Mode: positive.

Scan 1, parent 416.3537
381.3154 100 C27H41O+
399.3253 70 C27H43O2+
363.3066 39 C27H39+
259.2036 29 C18H27O+
297.2522 29
179.1450 16
241.1929 16 C18H25+
315.2661 16 C22H35O+
161.1328 15
135.1177 14
Result: C27H46NO2+; most likely C27H42O2 as [M+NH4]+. No structure assigned. Estimated probability 0.98. Retention time: 10.5 min.

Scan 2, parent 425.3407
425.3407 100 precursor
407.3306 46 C29H43O+
201.1632 14 C15H21+
219.1732 10 C15H23O+
109.1000 10 C8H13+
177.1639 9
189.1630 8
259.2048 8 C18H27O+
191.1789 7
205.1552 7
Result: Ion formula C29H45O2+; adduct and structure open. Estimated probability 1.00. Retention time: 10.5 min.

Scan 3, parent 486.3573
469.3277 100 C30H45O4+
451.3183 51 C30H43O3+
486.3598 29 precursor
470.3341 24
423.3242 10 C29H43O2+
451.3697 8
189.1645 8
427.3638 7
435.3199 7
433.3069 6 C30H41O2+
Result: C30H48NO4+; most likely C30H44O4 as [M+NH4]+. No structure assigned. Estimated probability 0.90. Retention time: 10.5 min.

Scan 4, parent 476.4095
441.3709 100 C30H49O2+
247.2041 66 C17H27O+
423.3596 61 C30H47O+
229.1940 42 C17H25+
387.3239 42 C26H43O2+
369.3143 34
259.2035 34 C18H27O+
476.4059 33 precursor
459.3801 32 C30H51O3+
442.3740 20
Result: C30H54NO3+; most likely C30H50O3 as [M+NH4]+. No structure assigned. Estimated probability 0.98. Retention time: 10.5 min.

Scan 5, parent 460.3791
443.3484 100 C29H47O3+
425.3378 42 C29H45O2+
460.3760 39 precursor
444.3572 25
441.3678 23
442.3369 22
442.3704 20 C29H48NO2+
441.3338 19
247.2064 13 C17H27O+
191.1786 12
Result: Best ion formula, uncertain: C29H50NO3+. This ion alone may not settle the call. Estimated probability 0.60. Retention time: 10.5 min.

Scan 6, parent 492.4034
457.3659 100 C30H49O3+
423.3591 39
475.3742 33 C30H51O4+
247.2041 30 C17H27O+
492.3993 20 precursor
458.3689 19
229.1949 17 C17H25+
474.3701 16
439.3545 16 C30H47O2+
207.1729 11 C14H23O+
Result: Ion formula C30H54NO4+; adduct and structure open. Estimated probability 1.00. Retention time: 10.5 min.

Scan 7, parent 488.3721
471.3457 100 C30H47O4+
488.3732 96 precursor
453.3363 66 C30H45O3+
435.3218 18 C30H43O2+
472.3488 16
454.3386 11
425.3389 7 C29H45O2+
470.3534 7
437.3398 6
109.1006 6 C8H13+
Result: C30H50NO4+; most likely C30H46O4 as [M+NH4]+. No structure assigned. Estimated probability 0.95. Retention time: 10.5 min.

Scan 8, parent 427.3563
427.3553 100 precursor
409.3420 17 C29H45O+
191.1793 10
205.1574 8 C14H21O+
219.1740 6 C15H23O+
135.0804 4 C9H11O+
410.3447 4
203.1785 4
135.1162 3
205.1964 3 C15H25+
Result: C29H47O2+; most likely C29H46O2 as [M+H]+. No structure assigned. Estimated probability 0.97. Retention time: 10.6 min.

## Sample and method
Species: Euphorbia fiherenensis
MS platform: Maxis II q-TOF
Preparation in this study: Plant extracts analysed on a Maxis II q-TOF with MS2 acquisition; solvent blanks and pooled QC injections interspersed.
Study: Various plant parts
Repository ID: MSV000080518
